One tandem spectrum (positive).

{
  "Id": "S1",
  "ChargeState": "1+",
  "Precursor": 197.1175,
  "ms2": [[137.0601, 1.00, "C8H9O2+ loss of C3H8O"], [81.0702, 0.76, "C6H9+"], [109.0649, 0.76, "C7H9O+ loss of C4H8O2"], [151.0395, 0.64], [95.0861, 0.60, "C7H11+"], [119.0484, 0.54], [87.8845, 0.52], [146.9650, 0.48]]
}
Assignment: Composition C11H17O3+; not identified further. Confidence 0.96. Observed at 23 s. CE 40.
Ranked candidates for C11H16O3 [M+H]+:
CC(C)C12CC(=O)C(C)(C(=O)O)C1C2, p=0.15
ethyl 1-acetyl-2-methylidenecyclopentane-1-carboxylate, C=C1CCCC1(C(C)=O)C(=O)OCC, p=0.07
ethyl 1-acetyl-2-methylcyclopent-2-ene-1-carboxylate, CCOC(=O)C1(C(C)=O)CCC=C1C, p=0.04
none of these, p=0.74

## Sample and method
Organism or sample type: Triticum aestivum
MS platform: Thermo Q Exactive HF-X Orbitrap
Sample: material: grain; method: positive polarity, C18; strain: Zhengmai 7698; extract: 80% methanol; cultivar: ZM7698; chromatography: Reversed phase; Thermo Hypersil GOLD C18 (100 x 2.1mm, 1.9um)
Dataset: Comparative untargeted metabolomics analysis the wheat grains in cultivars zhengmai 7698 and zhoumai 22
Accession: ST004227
